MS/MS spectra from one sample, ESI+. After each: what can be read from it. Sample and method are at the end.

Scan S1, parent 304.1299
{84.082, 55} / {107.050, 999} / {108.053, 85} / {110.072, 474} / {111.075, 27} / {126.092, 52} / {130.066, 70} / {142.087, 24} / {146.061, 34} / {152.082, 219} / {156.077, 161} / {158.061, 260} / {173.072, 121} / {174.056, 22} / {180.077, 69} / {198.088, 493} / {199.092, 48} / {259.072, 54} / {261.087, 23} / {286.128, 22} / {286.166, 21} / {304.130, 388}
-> C15H18N3O4+; most likely C15H17N3O4 as [M+H]+. No structure assigned. (p = 0.93). Retention time: 126 s.
Annotated peaks: 304.130 C15H18N3O4+ (precursor) | 259.072 C13H11N2O4+ loss of C2H7N | 198.088 C8H12N3O3+ | 180.077 C8H10N3O2+ | 173.072 C10H9N2O+ | 158.061 C10H8NO+ | 156.077 C6H10N3O2+ | 152.082 C7H10N3O+ | 130.066 C9H8N+ | 126.092 C7H12NO+ | 110.072 C5H8N3+ | 107.050 C7H7O+ | 84.082 C5H10N+

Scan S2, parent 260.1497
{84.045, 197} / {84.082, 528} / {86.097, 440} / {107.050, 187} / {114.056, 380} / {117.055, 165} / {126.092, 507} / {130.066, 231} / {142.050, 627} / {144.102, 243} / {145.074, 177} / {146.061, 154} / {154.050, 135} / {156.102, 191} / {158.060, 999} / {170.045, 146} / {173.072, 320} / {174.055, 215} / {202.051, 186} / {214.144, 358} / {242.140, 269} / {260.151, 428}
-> Ion formula C12H22NO5+; adduct and structure open. (p = 0.98). Retention time: 132 s.
Annotated peaks: 260.151 C12H22NO5+ (precursor) | 242.140 C12H20NO4+ loss of H2O | 214.144 C11H20NO3+ loss of CH2O2 | 158.060 C10H8NO+ | 156.102 C8H14NO2+ | 146.061 C9H8NO+ | 144.102 C7H14NO2+ | 142.050 C6H8NO3+ | 130.066 C9H8N+ | 126.092 C7H12NO+ | 117.055 C5H9O3+ | 114.056 C5H8NO2+ | 107.050 C7H7O+ | 86.097 C5H12N+ | 84.082 C5H10N+ | 84.045 C4H6NO+

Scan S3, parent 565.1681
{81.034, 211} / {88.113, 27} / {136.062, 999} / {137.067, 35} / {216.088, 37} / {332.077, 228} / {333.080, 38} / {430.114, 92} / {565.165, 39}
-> C20H26N10O8P+; most likely C20H25N10O8P as [M+H]+. No structure assigned. Likely class: Purine nucleotides. (p = 0.97). Retention time: 126 s.
Annotated peaks: 565.165 C20H26N10O8P+ (precursor) | 332.077 C10H15N5O6P+ | 136.062 C5H6N5+ | 81.034 C5H5O+
Structure candidates for C20H25N10O8P [M+H]+, most likely first: dApdA, Nc1ncnc2c1ncn2C1CC(O)C(COP(=O)(O)OC2CC(n3cnc4c(N)ncnc43)OC2CO)O1 (26%) | Nc1ncnc2c1ncn2C1CC(O)C(COP(=O)(O)OCC2OC(n3cnc4c(N)ncnc43)CC2O)O1 (19%) | other (55%)

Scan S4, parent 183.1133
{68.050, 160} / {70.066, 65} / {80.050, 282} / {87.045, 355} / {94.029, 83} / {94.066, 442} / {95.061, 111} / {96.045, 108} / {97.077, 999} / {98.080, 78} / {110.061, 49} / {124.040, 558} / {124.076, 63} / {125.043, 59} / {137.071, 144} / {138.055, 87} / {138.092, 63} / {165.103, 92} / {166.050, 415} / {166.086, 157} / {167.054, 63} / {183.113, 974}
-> Ion formula C9H15N2O2+; adduct and structure open. (p = 0.97). Retention time: 129 s.
Annotated peaks: 183.113 C9H15N2O2+ (precursor) | 165.103 C9H13N2O+ loss of H2O | 138.092 C8H12NO+ loss of CH3NO | 138.055 C7H8NO2+ loss of C2H7N | 137.071 C7H9N2O+ loss of C2H6O | 124.076 C7H10NO+ loss of C2H5NO | 124.040 C6H6NO2+ loss of C3H9N | 110.061 C6H8NO+ loss of C3H7NO | 97.077 C5H9N2+ loss of C4H6O2 | 96.045 C5H6NO+ loss of C4H9NO | 95.061 C5H7N2+ loss of C4H8O2 | 94.066 C6H8N+ loss of C3H7NO2 | 94.029 C5H4NO+ loss of C4H11NO | 87.045 C4H7O2+ loss of C5H8N2 | 80.050 C5H6N+ | 70.066 C4H8N+ | 68.050 C4H6N+

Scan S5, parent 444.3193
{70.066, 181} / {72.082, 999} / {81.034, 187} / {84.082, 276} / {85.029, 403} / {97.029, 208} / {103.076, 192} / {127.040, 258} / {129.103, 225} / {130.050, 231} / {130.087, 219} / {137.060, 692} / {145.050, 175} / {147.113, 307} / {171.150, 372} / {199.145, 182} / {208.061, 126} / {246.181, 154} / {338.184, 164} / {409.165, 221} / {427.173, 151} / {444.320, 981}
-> C21H42N5O5+; most likely C21H41N5O5 as [M+H]+. No structure assigned. Likely class: Polypeptides. (p = 0.99). Retention time: 133 s.
Annotated peaks: 444.320 C21H42N5O5+ (precursor) | 208.061 C10H10NO4+ | 199.145 C10H19N2O2+ | 171.150 C9H19N2O+ | 147.113 C6H15N2O2+ | 145.050 C6H9O4+ | 137.060 C8H9O2+ | 130.087 C6H12NO2+ | 130.050 C5H8NO3+ | 129.103 C6H13N2O+ | 127.040 C6H7O3+ | 103.076 C5H11O2+ | 97.029 C5H5O2+ | 85.029 C4H5O2+ | 84.082 C5H10N+ | 81.034 C5H5O+ | 72.082 C4H10N+ | 70.066 C4H8N+
Structure candidates for C21H41N5O5 [M+H]+, most likely first: CC(C)C(N)C(=O)NC(C(=O)NC(C(=O)NC(CCCCN)C(=O)O)C(C)C)C(C)C (in silico) (10%) | other (90%)

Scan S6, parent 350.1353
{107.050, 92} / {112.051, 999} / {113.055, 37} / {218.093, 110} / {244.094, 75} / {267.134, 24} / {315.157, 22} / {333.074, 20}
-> C16H20N3O6+; most likely C16H19N3O6 as [M+H]+. No structure assigned. (p = 0.97). Retention time: 131 s.
Annotated peaks: 244.094 C9H14N3O5+ | 218.093 C11H12N3O2+ | 112.051 C4H6N3O+ | 107.050 C7H7O+
Structure candidates for C16H19N3O6 [M+H]+, most likely first: O=c1nc(NCc2ccccc2O)ccn1C1OC(CO)C(O)C1O (in silico) (18%) | other (82%)

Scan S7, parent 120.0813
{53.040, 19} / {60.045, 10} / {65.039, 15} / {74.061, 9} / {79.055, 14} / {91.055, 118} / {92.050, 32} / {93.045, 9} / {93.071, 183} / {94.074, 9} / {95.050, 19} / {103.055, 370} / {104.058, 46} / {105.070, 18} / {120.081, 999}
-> Ion formula C8H10N+; adduct and structure open. May be an in-source fragment. (p = 1.00). Retention time: 135 s.
Annotated peaks: 120.081 C8H10N+ (precursor) | 103.055 C8H7+ loss of NH3 | 93.071 C7H9+ loss of HCN | 92.050 C6H6N+ loss of C2H4 | 91.055 C7H7+ loss of CH3N | 65.039 C5H5+ loss of C3H5N | 53.040 C4H5+ loss of C4H5N

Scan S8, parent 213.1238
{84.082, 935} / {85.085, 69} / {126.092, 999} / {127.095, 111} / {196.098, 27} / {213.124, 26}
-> Ion formula C10H17N2O3+; adduct and structure open. (p = 0.99). Retention time: 128 s.
Annotated peaks: 213.124 C10H17N2O3+ (precursor) | 126.092 C7H12NO+ loss of C3H5NO2 | 84.082 C5H10N+

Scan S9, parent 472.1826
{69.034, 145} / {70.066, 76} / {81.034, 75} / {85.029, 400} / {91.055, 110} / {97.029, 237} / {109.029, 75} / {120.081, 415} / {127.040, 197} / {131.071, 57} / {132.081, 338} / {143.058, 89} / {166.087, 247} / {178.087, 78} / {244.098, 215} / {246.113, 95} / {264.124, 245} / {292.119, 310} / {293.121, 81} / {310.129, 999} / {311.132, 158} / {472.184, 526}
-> Ion formula C21H30NO11+; adduct and structure open. (p = 0.99). Retention time: 127 s.
Annotated peaks: 472.184 C21H30NO11+ (precursor) | 310.129 C15H20NO6+ | 292.119 C15H18NO5+ | 264.124 C14H18NO4+ | 246.113 C14H16NO3+ | 244.098 C14H14NO3+ | 178.087 C10H12NO2+ | 166.087 C9H12NO2+ | 132.081 C9H10N+ | 131.071 C6H11O3+ | 127.040 C6H7O3+ | 120.081 C8H10N+ | 109.029 C6H5O2+ | 97.029 C5H5O2+ | 91.055 C7H7+ | 85.029 C4H5O2+ | 81.034 C5H5O+ | 70.066 C4H8N+ | 69.034 C4H5O+

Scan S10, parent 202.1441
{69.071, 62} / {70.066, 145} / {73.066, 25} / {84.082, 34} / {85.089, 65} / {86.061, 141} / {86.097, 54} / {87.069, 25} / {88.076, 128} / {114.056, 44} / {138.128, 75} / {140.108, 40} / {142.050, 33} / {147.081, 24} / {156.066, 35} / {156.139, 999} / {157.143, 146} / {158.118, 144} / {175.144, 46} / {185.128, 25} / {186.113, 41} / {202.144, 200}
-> C10H20NO3+; most likely C10H19NO3 as [M+H]+. No structure assigned. Likely class: Carboxylic acids and derivatives. (p = 0.95). Retention time: 128 s.
Annotated peaks: 202.144 C10H20NO3+ (precursor) | 186.113 C9H16NO3+ loss of CH4 | 158.118 C8H16NO2+ loss of C2H4O | 156.139 C9H18NO+ loss of CH2O2 | 140.108 C8H14NO+ loss of C2H6O2 | 138.128 C9H16N+ loss of CH2O2 + H2O | 114.056 C5H8NO2+ loss of C5H12O | 88.076 C4H10NO+ | 86.097 C5H12N+ | 86.061 C4H8NO+ | 70.066 C4H8N+ | 69.071 C5H9+
Structure candidates for C10H19NO3 [M+H]+, most likely first: CC(=O)C(C)NC(CC(C)C)C(=O)O (in silico) (8%) | CCC(C)C(NC(C)C(C)=O)C(=O)O (in silico) (7%) | other (85%)

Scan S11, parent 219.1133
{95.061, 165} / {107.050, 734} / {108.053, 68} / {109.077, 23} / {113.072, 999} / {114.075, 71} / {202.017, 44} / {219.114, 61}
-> Ion formula C12H15N2O2+; adduct and structure open. (p = 0.99). Retention time: 125 s.
Annotated peaks: 219.114 C12H15N2O2+ (precursor) | 113.072 C5H9N2O+ | 107.050 C7H7O+ | 95.061 C5H7N2+

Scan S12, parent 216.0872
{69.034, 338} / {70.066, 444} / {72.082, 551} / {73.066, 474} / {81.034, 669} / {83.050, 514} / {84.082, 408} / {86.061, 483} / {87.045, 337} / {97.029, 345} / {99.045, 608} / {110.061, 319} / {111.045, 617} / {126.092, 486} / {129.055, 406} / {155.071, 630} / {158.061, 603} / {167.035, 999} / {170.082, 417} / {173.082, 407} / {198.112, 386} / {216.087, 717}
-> Ion formula C9H14NO5+; adduct and structure open. (p = 0.99). Retention time: 131 s.
Annotated peaks: 216.087 C9H14NO5+ (precursor) | 173.082 C8H13O4+ loss of HNCO | 170.082 C8H12NO3+ loss of CH2O2 | 167.035 C8H7O4+ loss of CH7NO | 155.071 C8H11O3+ loss of CH3NO2 | 129.055 C6H9O3+ loss of C3H5NO2 | 126.092 C7H12NO+ loss of C2H2O4 | 111.045 C6H7O2+ | 110.061 C6H8NO+ | 99.045 C5H7O2+ | 97.029 C5H5O2+ | 87.045 C4H7O2+ | 86.061 C4H8NO+ | 84.082 C5H10N+ | 83.050 C5H7O+ | 81.034 C5H5O+ | 73.066 C4H9O+ | 72.082 C4H10N+ | 70.066 C4H8N+ | 69.034 C4H5O+

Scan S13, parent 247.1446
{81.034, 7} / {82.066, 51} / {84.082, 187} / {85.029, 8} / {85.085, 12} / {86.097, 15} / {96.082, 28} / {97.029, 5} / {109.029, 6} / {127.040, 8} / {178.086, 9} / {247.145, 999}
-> Ion formula C14H19N2O2+; adduct and structure open. (p = 0.99). Retention time: 128 s.
Annotated peaks: 247.145 C14H19N2O2+ (precursor) | 178.086 C10H12NO2+ loss of C4H7N | 96.082 C6H10N+ | 86.097 C5H12N+ | 85.029 C4H5O2+ | 84.082 C5H10N+ | 82.066 C5H8N+

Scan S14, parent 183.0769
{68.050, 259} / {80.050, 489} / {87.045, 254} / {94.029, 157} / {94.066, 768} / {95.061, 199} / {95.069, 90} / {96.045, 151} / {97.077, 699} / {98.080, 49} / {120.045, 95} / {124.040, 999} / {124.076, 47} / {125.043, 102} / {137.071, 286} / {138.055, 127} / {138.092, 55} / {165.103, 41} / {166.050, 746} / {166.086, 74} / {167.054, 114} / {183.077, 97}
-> C8H11N2O3+; most likely C8H10N2O3 as [M+H]+. No structure assigned. (p = 0.82). Retention time: 131 s.
Annotated peaks: 183.077 C8H11N2O3+ (precursor) | 166.050 C8H8NO3+ loss of NH3 | 138.055 C7H8NO2+ loss of CH3NO | 137.071 C7H9N2O+ loss of CH2O2 | 124.076 C7H10NO+ loss of CHNO2 | 124.040 C6H6NO2+ loss of C2H5NO | 120.045 C7H6NO+ loss of CH5NO2 | 97.077 C5H9N2+ loss of C3H2O3 | 96.045 C5H6NO+ loss of C3H5NO2 | 95.061 C5H7N2+ loss of C3H4O3 | 94.066 C6H8N+ loss of C2H3NO3 | 94.029 C5H4NO+ loss of C3H7NO2 | 87.045 C4H7O2+ loss of C4H4N2O | 80.050 C5H6N+ | 68.050 C4H6N+

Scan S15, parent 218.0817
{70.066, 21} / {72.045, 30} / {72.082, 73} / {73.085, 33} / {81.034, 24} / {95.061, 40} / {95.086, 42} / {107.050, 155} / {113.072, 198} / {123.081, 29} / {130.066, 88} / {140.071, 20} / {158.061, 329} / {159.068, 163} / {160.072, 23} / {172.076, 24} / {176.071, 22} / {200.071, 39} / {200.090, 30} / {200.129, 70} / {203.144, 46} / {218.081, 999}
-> Ion formula C12H12NO3+; adduct and structure open. (p = 0.92). Retention time: 123 s.
Annotated peaks: 218.081 C12H12NO3+ (precursor) | 200.071 C12H10NO2+ loss of H2O | 176.071 C10H10NO2+ loss of C2H2O | 172.076 C11H10NO+ loss of CH2O2 | 159.068 C10H9NO+• | 158.061 C10H8NO+ loss of C2H4O2 | 130.066 C9H8N+ loss of C3H4O3 | 107.050 C7H7O+ | 81.034 C5H5O+ | 72.045 C3H6NO+ | 70.066 C4H8N+

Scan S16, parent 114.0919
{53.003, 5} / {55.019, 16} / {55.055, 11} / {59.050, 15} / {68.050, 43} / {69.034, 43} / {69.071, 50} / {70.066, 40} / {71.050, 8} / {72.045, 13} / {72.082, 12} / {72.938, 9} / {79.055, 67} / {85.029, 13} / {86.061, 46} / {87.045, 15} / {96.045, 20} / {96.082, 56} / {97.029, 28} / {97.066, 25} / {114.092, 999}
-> Ion formula C6H12NO+; adduct and structure open. (p = 1.00). Retention time: 137 s.
Annotated peaks: 114.092 C6H12NO+ (precursor) | 97.066 C6H9O+ loss of NH3 | 96.082 C6H10N+ loss of H2O | 86.061 C4H8NO+ loss of C2H4 | 79.055 C6H7+ loss of H2O + NH3 | 72.082 C4H10N+ loss of C2H2O | 72.045 C3H6NO+ loss of C3H6 | 71.050 C4H7O+ loss of C2H5N | 70.066 C4H8N+ loss of C2H4O | 69.071 C5H9+ loss of CH3NO | 69.034 C4H5O+ loss of C2H7N | 68.050 C4H6N+ loss of C2H6O | 59.050 C3H7O+ loss of C3H5N | 55.055 C4H7+ loss of C2H5NO | 55.019 C3H3O+ loss of C3H9N | 53.003 C3HO+ loss of C3H11N

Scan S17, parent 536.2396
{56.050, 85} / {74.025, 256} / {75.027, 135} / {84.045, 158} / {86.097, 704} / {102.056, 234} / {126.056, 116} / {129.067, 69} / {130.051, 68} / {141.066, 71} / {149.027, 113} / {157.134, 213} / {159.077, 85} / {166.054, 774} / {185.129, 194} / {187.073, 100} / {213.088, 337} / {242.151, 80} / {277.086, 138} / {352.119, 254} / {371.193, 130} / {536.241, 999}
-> C21H38N5O9S+; most likely C21H37N5O9S as [M+H]+. No structure assigned. (p = 0.95). Retention time: 135 s.
Annotated peaks: 536.241 C21H38N5O9S+ (precursor) | 371.193 C20H27N4OS+ | 352.119 C12H22N3O7S+ | 242.151 C11H20N3O3+ | 213.088 C9H13N2O4+ | 187.073 C7H11N2O4+ | 185.129 C9H17N2O2+ | 166.054 C5H12NO3S+ | 159.077 C6H11N2O3+ | 157.134 C8H17N2O+ | 149.027 C5H9O3S+ | 141.066 C6H9N2O2+ | 130.051 C5H8NO3+ | 129.067 C5H9N2O2+ | 126.056 C6H8NO2+ | 102.056 C4H8NO2+ | 86.097 C5H12N+ | 84.045 C4H6NO+ | 75.027 C3H7S+ | 74.025 C2H4NO2+ | 56.050 C3H6N+

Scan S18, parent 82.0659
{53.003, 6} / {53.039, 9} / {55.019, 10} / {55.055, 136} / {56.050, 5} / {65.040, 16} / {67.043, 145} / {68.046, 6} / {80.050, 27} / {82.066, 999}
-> Ion formula C5H8N+; adduct and structure open. (p = 0.92). Retention time: 122 s.
Annotated peaks: 82.066 C5H8N+ (precursor) | 65.040 C5H5+ loss of NH3 | 55.055 C4H7+ loss of HCN | 53.039 C4H5+ loss of CH3N
Structure candidates for C5H7N [M+H]+, most likely first: 2-Methyl-1H-pyrrole, Cc1ccc[nH]1 (14%) | 1-Methylpyrrole, Cn1cccc1 (6%) | other (80%)

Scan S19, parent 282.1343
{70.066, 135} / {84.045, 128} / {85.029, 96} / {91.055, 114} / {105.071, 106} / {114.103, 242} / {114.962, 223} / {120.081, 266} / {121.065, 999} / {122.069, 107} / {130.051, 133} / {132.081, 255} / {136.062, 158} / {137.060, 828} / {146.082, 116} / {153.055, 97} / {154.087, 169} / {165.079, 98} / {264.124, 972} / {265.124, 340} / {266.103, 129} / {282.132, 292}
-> Ion formula C14H20NO5+; adduct and structure open. (p = 0.99). Retention time: 129 s.
Annotated peaks: 282.132 C14H20NO5+ (precursor) | 266.103 C13H16NO5+ loss of CH4 | 264.124 C14H18NO4+ loss of H2O | 154.087 C8H12NO2+ | 153.055 C8H9O3+ | 146.082 C6H12NO3+ | 137.060 C8H9O2+ | 136.062 C4H10NO4+ | 132.081 C9H10N+ | 130.051 C5H8NO3+ | 121.065 C8H9O+ | 120.081 C8H10N+ | 105.071 C8H9+ | 91.055 C7H7+ | 85.029 C4H5O2+ | 84.045 C4H6NO+ | 70.066 C4H8N+
Structure candidates for C14H19NO5 [M+H]+, most likely first: O=C(O)CCCC(NCCc1ccc(O)cc1)C(=O)O (10%) | other (90%)

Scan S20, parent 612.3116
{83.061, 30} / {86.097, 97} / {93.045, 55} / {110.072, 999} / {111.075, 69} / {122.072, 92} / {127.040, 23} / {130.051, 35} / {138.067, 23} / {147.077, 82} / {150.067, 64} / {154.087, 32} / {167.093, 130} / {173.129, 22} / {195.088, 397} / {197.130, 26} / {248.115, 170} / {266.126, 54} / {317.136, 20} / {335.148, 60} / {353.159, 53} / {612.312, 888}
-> C25H42N9O9+; most likely C25H41N9O9 as [M+H]+. No structure assigned. Likely class: Polypeptides. (p = 0.99). Retention time: 136 s.
Annotated peaks: 612.312 C25H42N9O9+ (precursor) | 353.159 C14H21N6O5+ | 335.148 C14H19N6O4+ | 266.126 C11H16N5O3+ | 195.088 C8H11N4O2+ | 150.067 C7H8N3O+ | 147.077 C5H11N2O3+ | 122.072 C6H8N3+ | 110.072 C5H8N3+ | 93.045 C5H5N2+ | 86.097 C5H12N+

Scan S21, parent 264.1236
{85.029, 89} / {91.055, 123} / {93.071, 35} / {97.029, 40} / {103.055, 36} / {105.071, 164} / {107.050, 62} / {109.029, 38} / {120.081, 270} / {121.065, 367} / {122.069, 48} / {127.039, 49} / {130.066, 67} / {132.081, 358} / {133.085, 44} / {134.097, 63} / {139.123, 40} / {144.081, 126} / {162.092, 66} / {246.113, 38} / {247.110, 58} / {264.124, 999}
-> Ion formula C14H18NO4+; adduct and structure open. (p = 0.99). Retention time: 126 s.
Annotated peaks: 264.124 C14H18NO4+ (precursor) | 246.113 C14H16NO3+ loss of H2O | 162.092 C10H12NO+ | 144.081 C10H10N+ | 134.097 C9H12N+ | 132.081 C9H10N+ | 130.066 C9H8N+ | 127.039 C6H7O3+ | 121.065 C8H9O+ | 120.081 C8H10N+ | 109.029 C6H5O2+ | 107.050 C7H7O+ | 105.071 C8H9+ | 103.055 C8H7+ | 97.029 C5H5O2+ | 93.071 C7H9+ | 91.055 C7H7+ | 85.029 C4H5O2+

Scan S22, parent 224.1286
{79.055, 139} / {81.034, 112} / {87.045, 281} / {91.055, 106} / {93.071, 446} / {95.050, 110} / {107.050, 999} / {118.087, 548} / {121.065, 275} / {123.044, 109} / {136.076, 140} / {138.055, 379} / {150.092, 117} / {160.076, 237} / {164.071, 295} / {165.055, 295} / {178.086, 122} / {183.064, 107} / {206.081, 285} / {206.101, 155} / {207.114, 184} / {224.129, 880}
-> Ion formula C12H18NO3+; adduct and structure open. (p = 1.00). Retention time: 129 s.
Annotated peaks: 224.129 C12H18NO3+ (precursor) | 178.086 C10H12NO2+ loss of C2H6O | 165.055 C9H9O3+ loss of C3H9N | 164.071 C9H10NO2+ loss of C3H8O | 160.076 C10H10NO+ loss of C2H8O2 | 150.092 C9H12NO+ loss of C3H6O2 | 138.055 C7H8NO2+ loss of C5H10O | 136.076 C8H10NO+ loss of C4H8O2 | 123.044 C7H7O2+ | 121.065 C8H9O+ | 118.087 C5H12NO2+ | 107.050 C7H7O+ | 95.050 C6H7O+ | 93.071 C7H9+ | 91.055 C7H7+ | 87.045 C4H7O2+ | 81.034 C5H5O+ | 79.055 C6H7+

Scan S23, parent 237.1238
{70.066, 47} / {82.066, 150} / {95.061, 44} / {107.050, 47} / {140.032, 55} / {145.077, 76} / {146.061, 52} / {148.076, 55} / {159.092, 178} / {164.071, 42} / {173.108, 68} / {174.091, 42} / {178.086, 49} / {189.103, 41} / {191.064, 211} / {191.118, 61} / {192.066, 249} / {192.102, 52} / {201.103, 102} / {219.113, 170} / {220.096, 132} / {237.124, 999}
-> Ion formula C12H17N2O3+; adduct and structure open. (p = 0.99). Retention time: 123 s.
Annotated peaks: 237.124 C12H17N2O3+ (precursor) | 219.113 C12H15N2O2+ loss of H2O | 201.103 C12H13N2O+ loss of 2 H2O | 192.102 C11H14NO2+ loss of CH3NO | 192.066 C10H10NO3+ loss of C2H7N | 191.118 C11H15N2O+ loss of CH2O2 | 189.103 C11H13N2O+ loss of CH4O2 | 178.086 C10H12NO2+ loss of C2H5NO | 173.108 C11H13N2+ loss of CH2O2 + H2O | 164.071 C9H10NO2+ loss of C3H7NO | 159.092 C10H11N2+ loss of C2H6O3 | 148.076 C9H10NO+ loss of C3H7NO2 | 146.061 C9H8NO+ loss of C3H9NO2 | 145.077 C9H9N2+ loss of C3H8O3 | 107.050 C7H7O+ | 95.061 C5H7N2+ | 82.066 C5H8N+ | 70.066 C4H8N+

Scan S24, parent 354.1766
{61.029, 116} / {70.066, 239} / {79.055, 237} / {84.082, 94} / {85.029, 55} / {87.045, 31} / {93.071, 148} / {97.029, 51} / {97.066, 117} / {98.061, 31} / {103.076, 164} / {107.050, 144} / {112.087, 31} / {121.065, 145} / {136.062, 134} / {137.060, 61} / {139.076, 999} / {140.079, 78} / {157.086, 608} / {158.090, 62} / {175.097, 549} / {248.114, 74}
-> Ion formula C14H28NO9+; adduct and structure open. (p = 0.98). Retention time: 129 s.
Annotated peaks: 248.114 C10H18NO6+ | 175.097 C8H15O4+ | 157.086 C8H13O3+ | 139.076 C8H11O2+ | 137.060 C8H9O2+ | 121.065 C8H9O+ | 107.050 C7H7O+ | 103.076 C5H11O2+ | 97.066 C6H9O+ | 97.029 C5H5O2+ | 93.071 C7H9+ | 85.029 C4H5O2+ | 79.055 C6H7+ | 61.029 C2H5O2+

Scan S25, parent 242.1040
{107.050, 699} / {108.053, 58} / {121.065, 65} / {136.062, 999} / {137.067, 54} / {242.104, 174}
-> Ion formula C12H12N5O+; adduct and structure open. May be an in-source fragment. (p = 0.98). Retention time: 134 s.
Annotated peaks: 242.104 C12H12N5O+ (precursor) | 136.062 C5H6N5+ | 121.065 C8H9O+ | 107.050 C7H7O+

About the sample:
Organism or sample type: Cyrtopodium glutiniferum
Mass spectrometer: Q Exactive Plus
Preparation in this study: Orchid extracts analysed on a Q Exactive Plus mass spectrometer.
Data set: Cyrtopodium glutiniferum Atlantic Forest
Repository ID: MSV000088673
